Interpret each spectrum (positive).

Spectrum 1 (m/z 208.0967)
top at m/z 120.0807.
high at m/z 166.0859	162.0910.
[M+H]+ of C11H13NO3: N-acetylphenylalanine, CC(=O)NC(Cc1ccccc1)C(=O)O. Likely class: Carboxylic acids and derivatives. Confidence 0.92. Elutes at 6.7 min.
Annotated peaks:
- 166.0859 C9H12NO2+ (C2H2O lost)
- 162.0910 C10H12NO+ (CH2O2 lost)
- 120.0807 C8H10N+ phenylalanine immonium
Structure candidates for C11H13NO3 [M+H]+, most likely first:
- N-acetylphenylalanine, CC(=O)NC(Cc1ccccc1)C(=O)O (0.92)
- something else (0.08)

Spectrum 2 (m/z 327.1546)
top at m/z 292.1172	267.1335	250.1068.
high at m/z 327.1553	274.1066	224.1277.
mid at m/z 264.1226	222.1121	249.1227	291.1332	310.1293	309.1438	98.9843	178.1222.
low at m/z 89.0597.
Ion formula probably C15H23N2O6+. Confidence 0.52. Elutes at 6.8 min.
Annotated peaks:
- 327.1553 C15H23N2O6+ precursor
- 309.1438 C15H21N2O5+ (H2O lost)
- 292.1172 C15H18NO5+ (H2O + NH3 lost)
- 291.1332 C15H19N2O4+ (2 H2O lost)
- 274.1066 C15H16NO4+ (2 H2O + NH3 lost)
- 267.1335 C13H19N2O4+ (C2H4O2 lost)
- 264.1226 C14H18NO4+ (CH5NO2 lost)
- 250.1068 C13H16NO4+ (C2H7NO2 lost)
- 249.1227 C13H17N2O3+ (C2H6O3 lost)
- 224.1277 C12H18NO3+ (C3H5NO3 lost)
- 222.1121 C12H16NO3+ (C3H7NO3 lost)
- 178.1222 C11H16NO+ (C4H7NO5 lost)
- 89.0597 C4H9O2+

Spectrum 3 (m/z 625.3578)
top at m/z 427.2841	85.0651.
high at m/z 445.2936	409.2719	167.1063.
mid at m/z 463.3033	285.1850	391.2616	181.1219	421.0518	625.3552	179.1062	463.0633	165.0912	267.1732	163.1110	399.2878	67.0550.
Ion formula C33H53O11+; adduct and structure open. Likely class: Steroids and steroid derivatives. Confidence 0.99. Elutes at 6.8 min.
Annotated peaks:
- 625.3552 C33H53O11+ precursor
- 445.2936 C27H41O5+ (C6H12O6 lost)
- 427.2841 C27H39O4+ (C6H14O7 lost)
- 399.2878 C26H39O3+
- 285.1850 C19H25O2+
- 267.1732 C19H23O+
- 181.1219 C11H17O2+
- 179.1062 C11H15O2+
- 167.1063 C10H15O2+
- 165.0912 C10H13O2+
- 163.1110 C11H15O+
- 85.0651 C5H9O+
- 67.0550 C5H7+

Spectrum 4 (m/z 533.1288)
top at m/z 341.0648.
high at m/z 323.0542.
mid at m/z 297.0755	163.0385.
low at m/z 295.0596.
Ion C25H25O13+, likely [M+H]+ of C25H24O13; structure open. Confidence 0.85. Elutes at 6.8 min.
Annotated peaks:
- 341.0648 C18H13O7+ (C7H12O6 lost)
- 323.0542 C18H11O6+
- 297.0755 C17H13O5+
- 295.0596 C17H11O5+
- 163.0385 C9H7O3+
Structure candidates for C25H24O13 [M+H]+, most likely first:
- O=C(C=Cc1ccc2c(c1)OC(C(=O)O)C(c1ccc(O)c(O)c1)O2)OC1CC(O)(C(=O)O)CC(O)C1O (in silico) (0.16)
- something else (0.84)

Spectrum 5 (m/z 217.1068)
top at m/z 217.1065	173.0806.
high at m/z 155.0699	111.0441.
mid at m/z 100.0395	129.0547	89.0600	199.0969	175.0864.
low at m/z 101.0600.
Ion formula C10H17O5+; adduct and structure open. Confidence 0.99. Elutes at 6.9 min.
Annotated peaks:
- 217.1065 C10H17O5+ precursor
- 199.0969 C10H15O4+ (H2O lost)
- 173.0806 C8H13O4+ (C2H4O lost)
- 155.0699 C8H11O3+ (C2H6O2 lost)
- 129.0547 C6H9O3+ (C4H8O2 lost)
- 111.0441 C6H7O2+ (C4H10O3 lost)
- 101.0600 C5H9O2+ (C5H8O3 lost)
- 89.0600 C4H9O2+ (C6H8O3 lost)

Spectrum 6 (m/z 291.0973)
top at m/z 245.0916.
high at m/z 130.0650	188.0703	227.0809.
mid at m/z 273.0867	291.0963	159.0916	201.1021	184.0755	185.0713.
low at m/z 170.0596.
[M+H]+ of C14H14N2O5. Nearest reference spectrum Malonyltryptophan, O=C(O)CC(=O)NC(Cc1c[nH]c2ccccc12)C(=O)O; the fit is partial, so an isomer is as likely. Compound class: Organic acids and derivatives > Carboxylic acids and derivatives. Elutes at 6.9 min.
Annotated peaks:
- 291.0963 C14H15N2O5+ precursor
- 273.0867 C14H13N2O4+ (H2O lost)
- 245.0916 C13H13N2O3+ (CH2O2 lost)
- 227.0809 C13H11N2O2+ (CH2O2 + H2O lost)
- 201.1021 C12H13N2O+ (C2H2O4 lost)
- 188.0703 C11H10NO2+ (C3H5NO3 lost)
- 159.0916 C10H11N2+ (C4H4O5 lost)
- 130.0650 C9H8N+ (C5H7NO5 lost)

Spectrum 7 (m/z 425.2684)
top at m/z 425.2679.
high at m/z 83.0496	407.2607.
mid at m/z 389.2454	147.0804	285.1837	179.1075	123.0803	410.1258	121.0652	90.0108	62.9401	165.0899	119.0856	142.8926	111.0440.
Ion formula C27H37O4+; adduct and structure open. Confidence 0.94. Elutes at 7.0 min.
Annotated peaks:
- 425.2679 C27H37O4+ precursor
- 179.1075 C11H15O2+
- 165.0899 C10H13O2+
- 147.0804 C10H11O+
- 123.0803 C8H11O+
- 121.0652 C8H9O+
- 119.0856 C9H11+
- 111.0440 C6H7O2+
- 83.0496 C5H7O+

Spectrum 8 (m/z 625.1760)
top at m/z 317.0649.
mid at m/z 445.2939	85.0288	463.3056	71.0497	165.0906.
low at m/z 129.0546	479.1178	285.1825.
Tentative: isorhamnetin-3-O-rutinoside (C28H32O16, [M+H]+), COc1cc(-c2oc3cc(O)cc(O)c3c(=O)c2OC2OC(COC3OC(C)C(O)C(O)C3O)C(O)C(O)C2O)ccc1O, or a close isomer. Ambiguous: Isorhamnetin 3-O-neohesperidoside (COc1cc(-c2oc3cc(O)cc(O)c3c(=O)c2OC2OC(CO)C(O)C(O)C2OC2OC(C)C(O)C(O)C2O)ccc1O) fits too. Class: Phenylpropanoids and polyketides / Flavonoids. Elutes at 7.2 min.
Annotated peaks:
- 479.1178 C22H23O12+ (C6H10O4 lost)
- 317.0649 C16H13O7+
- 129.0546 C6H9O3+
- 85.0288 C4H5O2+
- 71.0497 C4H7O+

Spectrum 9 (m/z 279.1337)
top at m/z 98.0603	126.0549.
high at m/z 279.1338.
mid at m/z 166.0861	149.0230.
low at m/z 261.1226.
Ion C14H19N2O4+, likely [M+H]+ of C14H18N2O4; structure open. Confidence 0.84. Elutes at 7.2 min.
Annotated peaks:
- 279.1338 C14H19N2O4+ precursor
- 261.1226 C14H17N2O3+ (H2O lost)
- 166.0861 C9H12NO2+ (C5H7NO2 lost)
- 149.0230 C8H5O3+ (C6H14N2O lost)
- 126.0549 C6H8NO2+ (C8H11NO2 lost)
- 98.0603 C5H8NO+ (C9H11NO3 lost)

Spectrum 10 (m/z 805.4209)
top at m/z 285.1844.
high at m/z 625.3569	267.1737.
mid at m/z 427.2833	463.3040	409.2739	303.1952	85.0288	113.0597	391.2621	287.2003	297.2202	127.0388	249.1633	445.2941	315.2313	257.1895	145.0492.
Ion C39H65O17+, likely [M+H]+ of C39H64O17; structure open. Likely class: Steroids and steroid derivatives. Confidence 0.96. Elutes at 7.2 min.
Annotated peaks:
- 625.3569 C33H53O11+ (C6H12O6 lost)
- 463.3040 C27H43O6+
- 445.2941 C27H41O5+
- 427.2833 C27H39O4+
- 409.2739 C27H37O3+
- 391.2621 C27H35O2+
- 315.2313 C21H31O2+
- 303.1952 C19H27O3+
- 297.2202 C21H29O+
- 287.2003 C19H27O2+
- 285.1844 C19H25O2+
- 267.1737 C19H23O+
- 257.1895 C18H25O+
- 249.1633 C19H21+
- 145.0492 C6H9O4+
- 127.0388 C6H7O3+
- 113.0597 C6H9O2+
- 85.0288 C4H5O2+
Structure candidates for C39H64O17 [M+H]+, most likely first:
- C=C(CCC1(O)OC2CC3C4CC(O)C5(O)CC(OC6OC(CO)C(O)C(O)C6O)CC(O)C5(C)C4CCC3(C)C2C1C)COC1OC(CO)C(O)C(O)C1O (in silico) (0.14)
- C=C(CCC1(O)OC2CC3C4CC(O)C5CC(OC6OC(CO)C(O)C(O)C6O)CC(O)C5(CO)C4CCC3(C)C2C1C)COC1OC(CO)C(O)C(O)C1O (in silico) (0.03)
- something else (0.83)

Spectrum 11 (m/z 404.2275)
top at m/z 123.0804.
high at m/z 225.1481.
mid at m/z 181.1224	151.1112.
Ion C19H34NO8+, likely [M+NH4]+ of C19H30O8; structure open. Confidence 0.97. Elutes at 7.2 min.
Annotated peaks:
- 225.1481 C13H21O3+ (C6H13NO5 lost)
- 181.1224 C11H17O2+
- 151.1112 C10H15O+
- 123.0804 C8H11O+
Structure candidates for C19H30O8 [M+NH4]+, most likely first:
- CC1=CC(=O)CC(C)(C)C1C1OC1C(C)OC1OC(CO)C(O)C(O)C1O (in silico) (0.07)
- CC(=O)CCC1=C(C)C(=O)C(OC2OC(CO)C(O)C(O)C2O)CC1(C)C (0.06)
- something else (0.87)

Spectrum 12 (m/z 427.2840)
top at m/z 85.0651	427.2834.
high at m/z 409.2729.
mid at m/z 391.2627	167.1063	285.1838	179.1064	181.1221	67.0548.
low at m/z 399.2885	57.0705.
Ion formula C27H39O4+; adduct and structure open. Likely class: Steroids and steroid derivatives. Confidence 1.00. Elutes at 7.3 min.
Annotated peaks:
- 427.2834 C27H39O4+ precursor
- 409.2729 C27H37O3+ (H2O lost)
- 399.2885 C26H39O3+ (CO lost)
- 391.2627 C27H35O2+ (2 H2O lost)
- 285.1838 C19H25O2+ (C8H14O2 lost)
- 181.1221 C11H17O2+
- 179.1064 C11H15O2+
- 167.1063 C10H15O2+
- 85.0651 C5H9O+
- 67.0548 C5H7+
- 57.0705 C4H9+

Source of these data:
Organism or sample type: Solanum
Acquired on: Q Exactive Plus
Preparation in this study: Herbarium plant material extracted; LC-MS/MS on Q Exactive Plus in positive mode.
Method: positive mode, Q Exactive Plus
Material: herbarium plant specimen
Project: RFA Herbarium Solanum samples 2018
Accession: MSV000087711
